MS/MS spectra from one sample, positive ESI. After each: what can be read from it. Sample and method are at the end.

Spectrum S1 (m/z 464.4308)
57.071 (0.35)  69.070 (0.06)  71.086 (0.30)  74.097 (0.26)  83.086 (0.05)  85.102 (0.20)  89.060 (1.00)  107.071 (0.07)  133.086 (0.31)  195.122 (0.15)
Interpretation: Ion formula C26H58NO5+; adduct and structure open. Class: Organooxygen compounds. Retention 11.1 min.
Annotated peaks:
195.122: C8H19O5+
107.071: C4H11O3+
85.102: C6H13+
83.086: C6H11+
71.086: C5H11+
69.070: C5H9+
57.071: C4H9+

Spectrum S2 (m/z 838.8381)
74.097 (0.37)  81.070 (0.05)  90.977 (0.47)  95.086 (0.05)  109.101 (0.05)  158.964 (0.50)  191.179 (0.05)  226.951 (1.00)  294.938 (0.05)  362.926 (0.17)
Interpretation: No confident match or formula. Retention 13.2 min.

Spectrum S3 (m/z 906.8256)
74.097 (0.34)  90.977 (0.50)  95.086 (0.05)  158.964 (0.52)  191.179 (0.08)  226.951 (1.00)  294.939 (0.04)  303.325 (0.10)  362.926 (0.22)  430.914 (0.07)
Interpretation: Unassigned. Retention 13.4 min.

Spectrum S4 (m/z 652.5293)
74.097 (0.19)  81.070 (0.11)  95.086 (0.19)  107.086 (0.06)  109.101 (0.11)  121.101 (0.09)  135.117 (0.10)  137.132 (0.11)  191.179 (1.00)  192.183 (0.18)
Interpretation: Best ion formula, uncertain: C42H70NO4+. Retention 13.2 min.
Annotated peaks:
191.179: C14H23+
137.132: C10H17+
109.101: C8H13+
107.086: C8H11+
95.086: C7H11+
81.070: C6H9+
74.097: C4H12N+

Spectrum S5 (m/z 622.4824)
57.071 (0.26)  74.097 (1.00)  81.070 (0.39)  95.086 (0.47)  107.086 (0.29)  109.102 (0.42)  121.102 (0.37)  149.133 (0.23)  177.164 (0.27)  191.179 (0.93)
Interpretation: Ion formula C40H64NO4+; adduct and structure open. Class: Prenol lipids. Retention 11.4 min.
Annotated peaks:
191.179: C14H23+
177.164: C13H21+
149.133: C11H17+
109.102: C8H13+
107.086: C8H11+
95.086: C7H11+
81.070: C6H9+
57.071: C4H9+

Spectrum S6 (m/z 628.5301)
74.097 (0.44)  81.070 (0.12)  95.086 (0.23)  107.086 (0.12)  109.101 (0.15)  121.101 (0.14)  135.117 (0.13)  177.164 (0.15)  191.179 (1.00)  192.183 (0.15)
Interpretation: Ion formula C40H70NO4+; adduct and structure open. Retention 11.2 min.
Annotated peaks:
191.179: C14H23+
177.164: C13H21+
109.101: C8H13+
107.086: C8H11+
95.086: C7H11+
81.070: C6H9+

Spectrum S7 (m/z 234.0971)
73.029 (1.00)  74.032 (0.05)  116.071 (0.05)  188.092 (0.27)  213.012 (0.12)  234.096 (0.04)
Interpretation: Ion formula C9H16NO6+; adduct and structure open. Class: Carboxylic acids and derivatives. Retention 13.3 min.
Ranked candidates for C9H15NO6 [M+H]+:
2-[bis(2-formyloxyethyl)amino]ethyl formate, O=COCCN(CCOC=O)CCOC=O 0.42
3-[bis(2-formyloxyethyl)amino]propanoic acid, O=COCCN(CCOC=O)CCC(=O)O 0.05
3-[bis(2-carboxyethyl)amino]propanoic acid, O=C(O)CCN(CCC(=O)O)CCC(=O)O 0.04
other 0.49
Annotated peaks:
234.096: C9H16NO6+ precursor
188.092: C8H14NO4+ loss of CH2O2
116.071: C5H10NO2+ loss of C4H6O4
73.029: C3H5O2+ loss of C6H11NO4

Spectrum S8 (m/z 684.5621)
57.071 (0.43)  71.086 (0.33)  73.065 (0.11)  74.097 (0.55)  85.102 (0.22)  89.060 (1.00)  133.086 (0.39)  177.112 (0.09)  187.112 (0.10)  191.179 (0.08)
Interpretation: Ion formula C36H78NO10+; adduct and structure open. Class: Organooxygen compounds. Retention 11.0 min.
Annotated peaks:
191.179: C14H23+
187.112: C13H15O+
85.102: C6H13+
73.065: C4H9O+
71.086: C5H11+
57.071: C4H9+

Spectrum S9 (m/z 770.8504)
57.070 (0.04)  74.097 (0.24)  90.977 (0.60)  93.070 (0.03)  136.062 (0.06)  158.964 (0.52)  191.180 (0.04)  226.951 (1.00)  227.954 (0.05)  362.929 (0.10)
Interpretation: Unassigned. Retention 13.1 min.

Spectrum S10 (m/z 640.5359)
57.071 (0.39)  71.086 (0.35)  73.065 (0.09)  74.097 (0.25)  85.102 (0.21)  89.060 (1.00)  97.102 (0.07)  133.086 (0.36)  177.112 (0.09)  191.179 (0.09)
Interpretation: Ion formula C34H74NO9+; adduct and structure open. Class: Organooxygen compounds. Retention 11.0 min.
Annotated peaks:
191.179: C14H23+
97.102: C7H13+
85.102: C6H13+
73.065: C4H9O+
71.086: C5H11+
57.071: C4H9+

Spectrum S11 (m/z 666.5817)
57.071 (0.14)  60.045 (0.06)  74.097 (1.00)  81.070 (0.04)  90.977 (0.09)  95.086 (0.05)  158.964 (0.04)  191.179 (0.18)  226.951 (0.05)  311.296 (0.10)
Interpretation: Unassigned. Retention 13.4 min.

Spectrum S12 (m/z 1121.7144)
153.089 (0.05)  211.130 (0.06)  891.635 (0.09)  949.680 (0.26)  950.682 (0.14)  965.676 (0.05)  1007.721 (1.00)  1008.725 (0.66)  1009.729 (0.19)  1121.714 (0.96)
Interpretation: Not annotated. Retention 11.1 min.

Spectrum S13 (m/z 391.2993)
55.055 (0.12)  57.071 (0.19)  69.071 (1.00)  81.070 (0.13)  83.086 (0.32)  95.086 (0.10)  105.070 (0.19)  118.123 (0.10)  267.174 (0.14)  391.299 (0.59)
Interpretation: Ion formula C28H39O+; adduct and structure open. Retention 11.1 min.
Annotated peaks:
391.299: C28H39O+ precursor
105.070: C8H9+
95.086: C7H11+
83.086: C6H11+
81.070: C6H9+
69.071: C5H9+
57.071: C4H9+
55.055: C4H7+

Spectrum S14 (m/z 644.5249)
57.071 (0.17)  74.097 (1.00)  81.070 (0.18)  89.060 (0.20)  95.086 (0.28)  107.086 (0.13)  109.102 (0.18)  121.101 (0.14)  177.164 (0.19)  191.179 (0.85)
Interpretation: Ion formula C40H70NO5+; adduct and structure open. Retention 11.4 min.
Annotated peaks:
191.179: C14H23+
177.164: C13H21+
109.102: C8H13+
107.086: C8H11+
95.086: C7H11+
81.070: C6H9+
57.071: C4H9+

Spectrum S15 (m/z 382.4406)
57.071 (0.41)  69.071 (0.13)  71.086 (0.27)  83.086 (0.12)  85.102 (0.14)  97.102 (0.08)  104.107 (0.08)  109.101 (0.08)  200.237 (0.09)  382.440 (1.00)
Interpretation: Ion formula C26H56N+; adduct and structure open. Class: Organonitrogen compounds. Retention 11.4 min.
Annotated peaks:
382.440: C26H56N+ precursor
200.237: C13H30N+ loss of C13H26
97.102: C7H13+
85.102: C6H13+
83.086: C6H11+
71.086: C5H11+
69.071: C5H9+
57.071: C4H9+

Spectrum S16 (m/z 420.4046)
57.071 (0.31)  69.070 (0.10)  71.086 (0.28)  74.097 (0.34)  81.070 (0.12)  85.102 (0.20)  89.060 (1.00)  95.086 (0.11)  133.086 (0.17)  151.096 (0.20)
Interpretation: Ion formula C24H54NO4+; adduct and structure open. Class: Organooxygen compounds. Retention 11.1 min.
Annotated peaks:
151.096: C6H15O4+
95.086: C7H11+
85.102: C6H13+
81.070: C6H9+
71.086: C5H11+
69.070: C5H9+
57.071: C4H9+

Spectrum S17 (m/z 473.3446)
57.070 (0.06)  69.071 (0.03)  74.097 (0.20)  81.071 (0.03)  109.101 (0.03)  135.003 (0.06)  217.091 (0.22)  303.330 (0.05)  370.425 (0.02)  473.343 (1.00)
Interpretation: No confident match or formula. Retention 12.9 min.

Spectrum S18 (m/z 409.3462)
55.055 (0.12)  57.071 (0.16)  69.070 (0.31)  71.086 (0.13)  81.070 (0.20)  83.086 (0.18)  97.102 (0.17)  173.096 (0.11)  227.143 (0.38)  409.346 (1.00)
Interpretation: Ion formula C29H45O+; adduct and structure open. Retention 12.2 min.
Annotated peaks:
409.346: C29H45O+ precursor
227.143: C16H19O+ loss of C13H26
173.096: C12H13O+
97.102: C7H13+
83.086: C6H11+
81.070: C6H9+
71.086: C5H11+
69.070: C5H9+
57.071: C4H9+
55.055: C4H7+

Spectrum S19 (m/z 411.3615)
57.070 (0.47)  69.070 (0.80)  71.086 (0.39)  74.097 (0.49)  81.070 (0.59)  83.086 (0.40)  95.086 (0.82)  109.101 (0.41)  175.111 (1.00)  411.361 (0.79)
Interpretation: Ion formula C29H47O+; adduct and structure open. Class: Steroids and steroid derivatives. Retention 13.0 min.
Annotated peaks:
411.361: C29H47O+ precursor
175.111: C12H15O+
109.101: C8H13+
95.086: C7H11+
83.086: C6H11+
81.070: C6H9+
71.086: C5H11+
69.070: C5H9+
57.070: C4H9+

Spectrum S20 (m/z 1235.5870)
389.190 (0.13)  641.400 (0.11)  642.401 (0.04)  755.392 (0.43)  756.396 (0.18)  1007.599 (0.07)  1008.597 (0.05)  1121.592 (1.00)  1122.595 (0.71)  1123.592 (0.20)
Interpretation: Not annotated. Retention 11.5 min.

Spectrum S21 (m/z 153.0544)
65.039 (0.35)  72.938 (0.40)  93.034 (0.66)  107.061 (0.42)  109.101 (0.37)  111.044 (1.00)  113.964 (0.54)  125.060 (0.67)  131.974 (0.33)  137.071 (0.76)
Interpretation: Ion formula C8H9O3+; adduct and structure open. Retention 14.4 min.
Annotated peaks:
125.060: C7H9O2+ loss of CO
111.044: C6H7O2+ loss of C2H2O
93.034: C6H5O+ loss of C2H4O2
65.039: C5H5+ loss of C3H4O3

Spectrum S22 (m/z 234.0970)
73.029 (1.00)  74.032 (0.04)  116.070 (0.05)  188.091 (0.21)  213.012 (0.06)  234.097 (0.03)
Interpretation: Ion formula C9H16NO6+; adduct and structure open. Class: Carboxylic acids and derivatives. Retention 12.7 min.
Ranked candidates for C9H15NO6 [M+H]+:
2-[bis(2-formyloxyethyl)amino]ethyl formate, O=COCCN(CCOC=O)CCOC=O 0.42
3-[bis(2-formyloxyethyl)amino]propanoic acid, O=COCCN(CCOC=O)CCC(=O)O 0.05
3-[bis(2-carboxyethyl)amino]propanoic acid, O=C(O)CCN(CCC(=O)O)CCC(=O)O 0.04
other 0.49
Annotated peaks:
234.097: C9H16NO6+ precursor
188.091: C8H14NO4+ loss of CH2O2
116.070: C5H10NO2+ loss of C4H6O4
73.029: C3H5O2+ loss of C6H11NO4

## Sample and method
Source given for the study: environmental samples
Acquired on: Q Exactive HF
Preparation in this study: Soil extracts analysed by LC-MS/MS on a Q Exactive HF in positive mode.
Method: positive mode LC-MS/MS, Q Exactive HF
Material: forest soil
Setting: forest
Project: Tuebingen Forest Soil Meta-Metabolome
